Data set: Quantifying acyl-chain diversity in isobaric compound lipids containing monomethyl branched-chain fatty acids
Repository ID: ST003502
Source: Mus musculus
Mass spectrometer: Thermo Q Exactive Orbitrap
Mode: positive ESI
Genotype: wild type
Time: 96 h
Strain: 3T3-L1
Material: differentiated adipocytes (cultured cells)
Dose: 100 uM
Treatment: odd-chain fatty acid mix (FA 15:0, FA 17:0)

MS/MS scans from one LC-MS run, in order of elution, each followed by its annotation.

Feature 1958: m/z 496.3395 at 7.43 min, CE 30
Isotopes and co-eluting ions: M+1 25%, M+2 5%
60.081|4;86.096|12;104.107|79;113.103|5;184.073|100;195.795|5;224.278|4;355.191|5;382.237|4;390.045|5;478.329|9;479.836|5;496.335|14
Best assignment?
lysophosphatidylcholine; LPC 16:0; C24H50NO7P; [M+H]+. The spectrum gives chain length, not branching or attachment site.
Peak formulas, by exact mass: 60.081 C3H10N+ | 86.096 C5H12N+ | 104.107 C5H14NO+ | 184.073 C5H15NO4P+ | 478.329 C24H49NO6P+ (loss of H2O) | 496.335 C24H51NO7P+ precursor

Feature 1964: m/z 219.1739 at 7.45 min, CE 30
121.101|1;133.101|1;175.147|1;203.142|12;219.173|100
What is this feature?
Composition C15H23O+; not identified further. Confidence 1.00.
Candidates for C15H22O [M+H]+, with the chance of each: C=C(C)C1C2CC(C)(C2=O)C2CCC(C)C12 0.07 | 2-[1-methyl-2,4-bis(prop-1-en-2-yl)cyclohexyl]ethenone, C=C(C)C1CCC(C)(C=C=O)C(C(=C)C)C1 0.05 | none of these 0.88
Peak formulas, by exact mass: 121.101 C9H13+ (loss of C6H10O) | 133.101 C10H13+ (loss of C5H10O) | 175.147 C13H19+ (loss of C2H4O) | 203.142 C14H19O+ (loss of CH4) | 219.173 C15H23O+ precursor

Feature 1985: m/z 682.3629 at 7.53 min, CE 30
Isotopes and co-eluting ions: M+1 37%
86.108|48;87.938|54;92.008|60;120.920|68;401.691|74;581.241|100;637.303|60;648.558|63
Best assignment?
Not annotated.

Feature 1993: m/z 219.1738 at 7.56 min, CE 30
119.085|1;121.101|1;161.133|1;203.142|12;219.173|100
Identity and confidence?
Composition C15H23O+; not identified further. Confidence 0.99.
Candidates for C15H22O [M+H]+, with the chance of each: 2,2,3,4,5,6,7-heptamethyl-4H-1-benzofuran, CC1=C2OC(C)(C)C(C)=C2C(C)C(C)=C1C 0.06 | 2-[1-methyl-2,4-bis(prop-1-en-2-yl)cyclohexyl]ethenone, C=C(C)C1CCC(C)(C=C=O)C(C(=C)C)C1 0.04 | C=C(C)C1(CCC=C=O)CCC(C)=CC1C 0.03 | none of these 0.87
Peak formulas, by exact mass: 119.085 C9H11+ | 121.101 C9H13+ (loss of C6H10O) | 161.133 C12H17+ (loss of C3H6O) | 203.142 C14H19O+ (loss of CH4) | 219.173 C15H23O+ precursor

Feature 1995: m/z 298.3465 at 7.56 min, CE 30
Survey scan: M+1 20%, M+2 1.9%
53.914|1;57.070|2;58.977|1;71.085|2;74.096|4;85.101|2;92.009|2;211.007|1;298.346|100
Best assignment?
Composition C20H44N+; not identified further. Likely class: Organonitrogen compounds. Confidence 1.00.
Peak formulas, by exact mass: 57.070 C4H9+ | 71.085 C5H11+ | 74.096 C4H12N+ | 85.101 C6H13+ | 298.346 C20H44N+ precursor

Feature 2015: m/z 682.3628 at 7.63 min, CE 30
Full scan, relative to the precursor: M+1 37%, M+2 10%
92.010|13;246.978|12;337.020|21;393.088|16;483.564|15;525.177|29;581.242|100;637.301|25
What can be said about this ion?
No annotation.

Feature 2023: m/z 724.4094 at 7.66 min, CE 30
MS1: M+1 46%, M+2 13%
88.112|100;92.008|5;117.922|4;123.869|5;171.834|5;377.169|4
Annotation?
No annotation.

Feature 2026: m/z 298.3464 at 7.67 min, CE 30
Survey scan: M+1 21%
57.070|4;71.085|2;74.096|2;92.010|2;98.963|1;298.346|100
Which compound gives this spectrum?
Composition C20H44N+; not identified further. Likely class: Organonitrogen compounds. Confidence 1.00.
Peak formulas, by exact mass: 57.070 C4H9+ | 71.085 C5H11+ | 74.096 C4H12N+ | 298.346 C20H44N+ precursor
